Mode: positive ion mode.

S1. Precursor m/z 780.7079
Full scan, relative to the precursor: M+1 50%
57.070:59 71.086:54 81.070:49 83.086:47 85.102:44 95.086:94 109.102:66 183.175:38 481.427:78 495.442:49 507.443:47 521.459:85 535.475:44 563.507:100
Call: triacylglycerol; TG 45:1; C48H90O6; [M+NH4]+. tR 1198 s. Energy setting: 27.5.
Peak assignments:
  57.070: C4H9+
  71.086: C5H11+
  81.070: C6H9+
  83.086: C6H11+
  85.102: C6H13+
  95.086: C7H11+
  109.102: C8H13+
  183.175: C12H23O+
  481.427: C30H57O4+
  495.442: C31H59O4+
  507.443: C32H59O4+
  521.459: C33H61O4+
  535.475: C34H63O4+
  563.507: C36H67O4+

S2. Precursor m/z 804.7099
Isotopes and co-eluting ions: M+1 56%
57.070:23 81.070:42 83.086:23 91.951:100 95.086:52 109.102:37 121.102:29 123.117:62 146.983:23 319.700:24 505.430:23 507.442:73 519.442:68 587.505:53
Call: [M+NH4]+ of TG 47:3, C50H90O6 (rule-based lipid annotation). tR 1159 s. Energy setting: 27.5.
Peak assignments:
  57.070: C4H9+
  81.070: C6H9+
  83.086: C6H11+
  95.086: C7H11+
  109.102: C8H13+
  121.102: C9H13+
  123.117: C9H15+
  505.430: C32H57O4+
  507.442: C32H59O4+
  519.442: C33H59O4+
  587.505: C38H67O4+

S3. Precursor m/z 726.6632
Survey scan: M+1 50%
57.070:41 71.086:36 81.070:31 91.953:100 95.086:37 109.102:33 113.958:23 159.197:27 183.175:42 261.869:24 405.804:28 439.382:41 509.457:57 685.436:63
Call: Level 3: TG 41:0 | C44H84O6 | [M+NH4]+. tR 1162 s. Energy setting: 27.5.
Peak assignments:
  57.070: C4H9+
  71.086: C5H11+
  81.070: C6H9+
  95.086: C7H11+
  109.102: C8H13+
  183.175: C12H23O+
  439.382: C27H51O4+
  509.457: C32H61O4+

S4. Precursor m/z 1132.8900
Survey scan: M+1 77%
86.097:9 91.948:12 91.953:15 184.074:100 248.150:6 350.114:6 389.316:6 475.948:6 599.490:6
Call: Not annotated. tR 1154 s. Energy setting: 27.5.

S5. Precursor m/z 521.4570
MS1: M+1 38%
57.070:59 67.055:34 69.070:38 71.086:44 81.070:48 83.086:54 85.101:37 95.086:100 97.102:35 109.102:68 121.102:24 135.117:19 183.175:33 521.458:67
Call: Likely formula C33H62O5 ([M+H-H2O]+, ion C33H61O4+). Class: Glycerolipids. Confidence 0.91. tR 1170 s. Energy setting: 27.5.
Peak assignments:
  57.070: C4H9+
  67.055: C5H7+
  69.070: C5H9+
  71.086: C5H11+
  81.070: C6H9+
  83.086: C6H11+
  85.101: C6H13+
  95.086: C7H11+
  97.102: C7H13+
  109.102: C8H13+
  121.102: C9H13+
  135.117: C10H15+
  183.175: C12H23O+
  521.458: C33H61O4+ precursor

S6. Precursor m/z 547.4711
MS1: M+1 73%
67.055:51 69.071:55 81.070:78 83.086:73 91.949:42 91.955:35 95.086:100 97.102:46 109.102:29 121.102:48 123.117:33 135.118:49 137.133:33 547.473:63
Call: Likely formula C35H64O5 ([M+H-H2O]+, ion C35H63O4+). Class: Glycerolipids. Confidence 0.92. tR 1171 s. Energy setting: 27.5.
Peak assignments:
  67.055: C5H7+
  69.071: C5H9+
  81.070: C6H9+
  83.086: C6H11+
  95.086: C7H11+
  97.102: C7H13+
  109.102: C8H13+
  121.102: C9H13+
  123.117: C9H15+
  135.118: C10H15+
  137.133: C10H17+
  547.473: C35H63O4+ precursor

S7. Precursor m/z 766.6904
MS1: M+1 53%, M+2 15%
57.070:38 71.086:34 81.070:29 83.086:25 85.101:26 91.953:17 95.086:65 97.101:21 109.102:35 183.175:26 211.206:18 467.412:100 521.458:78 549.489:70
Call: triacylglycerol; TG 44:1; C47H88O6; [M+NH4]+. Only the total of carbons and double bonds is known. tR 1177 s. Energy setting: 27.5.
Peak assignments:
  57.070: C4H9+
  71.086: C5H11+
  81.070: C6H9+
  83.086: C6H11+
  85.101: C6H13+
  95.086: C7H11+
  97.101: C7H13+
  109.102: C8H13+
  183.175: C12H23O+
  211.206: C14H27O+
  467.412: C29H55O4+
  521.458: C33H61O4+
  549.489: C35H65O4+

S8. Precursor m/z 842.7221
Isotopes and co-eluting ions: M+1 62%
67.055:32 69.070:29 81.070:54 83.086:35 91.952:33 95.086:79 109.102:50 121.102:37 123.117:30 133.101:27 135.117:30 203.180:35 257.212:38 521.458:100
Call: Level 3: TG 50:5 | C53H92O6 | [M+NH4]+. tR 1174 s. Energy setting: 27.5.
Peak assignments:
  67.055: C5H7+
  69.070: C5H9+
  81.070: C6H9+
  83.086: C6H11+
  95.086: C7H11+
  109.102: C8H13+
  121.102: C9H13+
  123.117: C9H15+
  133.101: C10H13+
  135.117: C10H15+
  203.180: C15H23+
  257.212: C15H29O3+
  521.458: C33H61O4+

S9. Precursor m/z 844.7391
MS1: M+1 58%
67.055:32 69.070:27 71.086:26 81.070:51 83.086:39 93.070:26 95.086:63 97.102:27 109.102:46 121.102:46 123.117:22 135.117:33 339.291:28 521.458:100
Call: Lipid: TG 50:4 (C53H94O6, [M+NH4]+). tR 1197 s. Energy setting: 27.5.
Peak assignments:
  67.055: C5H7+
  69.070: C5H9+
  71.086: C5H11+
  81.070: C6H9+
  83.086: C6H11+
  93.070: C7H9+
  95.086: C7H11+
  97.102: C7H13+
  109.102: C8H13+
  121.102: C9H13+
  123.117: C9H15+
  135.117: C10H15+
  339.291: C21H39O3+
  521.458: C33H61O4+

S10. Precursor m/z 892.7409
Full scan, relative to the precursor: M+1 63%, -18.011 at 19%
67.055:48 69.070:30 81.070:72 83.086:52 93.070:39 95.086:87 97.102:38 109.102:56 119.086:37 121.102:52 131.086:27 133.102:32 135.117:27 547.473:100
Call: Likely formula C57H94O6 ([M+NH4]+, ion C57H98NO6+). Class: Glycerolipids. Confidence 0.98. tR 1155 s. Energy setting: 27.5.
Peak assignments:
  67.055: C5H7+
  69.070: C5H9+
  81.070: C6H9+
  83.086: C6H11+
  93.070: C7H9+
  95.086: C7H11+
  97.102: C7H13+
  109.102: C8H13+
  119.086: C9H11+
  121.102: C9H13+
  131.086: C10H11+
  133.102: C10H13+
  135.117: C10H15+
  547.473: C35H63O4+

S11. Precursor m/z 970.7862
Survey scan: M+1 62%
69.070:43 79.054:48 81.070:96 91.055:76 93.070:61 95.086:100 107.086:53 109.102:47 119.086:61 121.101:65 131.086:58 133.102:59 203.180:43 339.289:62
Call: Composition C63H104NO6+; not identified further. Class: Glycerolipids. Confidence 1.00. tR 1190 s. Energy setting: 27.5.
Peak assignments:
  69.070: C5H9+
  79.054: C6H7+
  81.070: C6H9+
  91.055: C7H7+
  93.070: C7H9+
  95.086: C7H11+
  107.086: C8H11+
  109.102: C8H13+
  119.086: C9H11+
  121.101: C9H13+
  131.086: C10H11+
  133.102: C10H13+
  203.180: C15H23+
  339.289: C21H39O3+

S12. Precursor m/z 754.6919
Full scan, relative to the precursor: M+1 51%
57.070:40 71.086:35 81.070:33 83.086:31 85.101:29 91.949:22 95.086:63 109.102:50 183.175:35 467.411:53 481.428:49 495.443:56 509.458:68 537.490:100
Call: Level 3: TG 43:0 | C46H88O6 | [M+NH4]+. Only the total of carbons and double bonds is known. tR 1190 s. Energy setting: 27.5.
Peak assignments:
  57.070: C4H9+
  71.086: C5H11+
  81.070: C6H9+
  83.086: C6H11+
  85.101: C6H13+
  95.086: C7H11+
  109.102: C8H13+
  183.175: C12H23O+
  467.411: C29H55O4+
  481.428: C30H57O4+
  495.443: C31H59O4+
  509.458: C32H61O4+
  537.490: C34H65O4+

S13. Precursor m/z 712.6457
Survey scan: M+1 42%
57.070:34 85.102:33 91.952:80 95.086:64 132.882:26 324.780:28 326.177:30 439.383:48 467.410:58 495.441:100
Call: Composition C43H86NO6+; not identified further. Class: Glycerolipids. Confidence 0.99. tR 1196 s. Energy setting: 27.5.
Peak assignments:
  57.070: C4H9+
  85.102: C6H13+
  95.086: C7H11+
  439.383: C27H51O4+
  467.410: C29H55O4+
  495.441: C31H59O4+

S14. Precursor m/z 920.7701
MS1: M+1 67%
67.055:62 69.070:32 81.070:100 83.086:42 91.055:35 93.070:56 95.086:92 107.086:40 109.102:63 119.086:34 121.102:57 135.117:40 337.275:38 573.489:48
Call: Level 3: TG 56:8 | C59H98O6 | [M+NH4]+. tR 1189 s. Energy setting: 27.5.
Peak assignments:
  67.055: C5H7+
  69.070: C5H9+
  81.070: C6H9+
  83.086: C6H11+
  91.055: C7H7+
  93.070: C7H9+
  95.086: C7H11+
  107.086: C8H11+
  109.102: C8H13+
  119.086: C9H11+
  121.102: C9H13+
  135.117: C10H15+
  337.275: C21H37O3+
  573.489: C37H65O4+

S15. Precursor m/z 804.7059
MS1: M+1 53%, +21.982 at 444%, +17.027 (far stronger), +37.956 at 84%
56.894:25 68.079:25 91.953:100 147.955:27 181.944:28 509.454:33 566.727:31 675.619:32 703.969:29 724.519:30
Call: No confident match or formula. tR 1186 s. Energy setting: 27.5.

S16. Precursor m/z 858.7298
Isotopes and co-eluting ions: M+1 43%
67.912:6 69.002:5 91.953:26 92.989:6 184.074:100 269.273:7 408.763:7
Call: Level 3: PC O-42:1 | C50H100NO7P | [M+H]+. tR 1168 s. Energy setting: 27.5.
Peak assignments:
  184.074: C5H15NO4P+

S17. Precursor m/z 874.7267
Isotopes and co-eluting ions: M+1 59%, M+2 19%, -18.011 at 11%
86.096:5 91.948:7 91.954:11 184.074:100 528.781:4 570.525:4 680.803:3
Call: phosphatidylcholine; PC 42:0; C50H100NO8P; [M+H]+. tR 1154 s. Energy setting: 27.5.
Peak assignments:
  86.096: C5H12N+
  184.074: C5H15NO4P+

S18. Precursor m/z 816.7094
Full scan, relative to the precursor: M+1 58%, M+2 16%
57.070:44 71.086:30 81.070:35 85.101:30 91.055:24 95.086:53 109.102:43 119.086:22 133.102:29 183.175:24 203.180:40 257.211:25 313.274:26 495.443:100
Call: Lipid: TG 48:4 (C51H90O6, [M+NH4]+). tR 1167 s. Energy setting: 27.5.
Peak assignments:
  57.070: C4H9+
  71.086: C5H11+
  81.070: C6H9+
  85.101: C6H13+
  91.055: C7H7+
  95.086: C7H11+
  109.102: C8H13+
  119.086: C9H11+
  133.102: C10H13+
  183.175: C12H23O+
  203.180: C15H23+
  257.211: C15H29O3+
  313.274: C19H37O3+
  495.443: C31H59O4+

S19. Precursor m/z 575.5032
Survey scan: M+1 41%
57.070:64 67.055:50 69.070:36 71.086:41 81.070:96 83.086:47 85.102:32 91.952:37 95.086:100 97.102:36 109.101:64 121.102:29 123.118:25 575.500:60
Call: Composition C37H67O4+; not identified further. Class: Glycerolipids. Confidence 1.00. tR 1192 s. Energy setting: 27.5.
Peak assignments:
  57.070: C4H9+
  67.055: C5H7+
  69.070: C5H9+
  71.086: C5H11+
  81.070: C6H9+
  83.086: C6H11+
  85.102: C6H13+
  95.086: C7H11+
  97.102: C7H13+
  109.101: C8H13+
  121.102: C9H13+
  123.118: C9H15+
  575.500: C37H67O4+ precursor

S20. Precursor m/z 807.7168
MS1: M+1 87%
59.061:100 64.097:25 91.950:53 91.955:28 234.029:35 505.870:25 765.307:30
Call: No confident match or formula. tR 1175 s. Energy setting: 27.5.

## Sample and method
Source: Mus musculus
Mass spectrometer: Thermo Q Exactive Orbitrap
Material: blood plasma
Treatment: vehicle
Medium: linoleic acid-enriched diet
This injection: chromatography: Reversed phase; Thermo Acclaim C30 (150 x 2.1mm,3um)
Title: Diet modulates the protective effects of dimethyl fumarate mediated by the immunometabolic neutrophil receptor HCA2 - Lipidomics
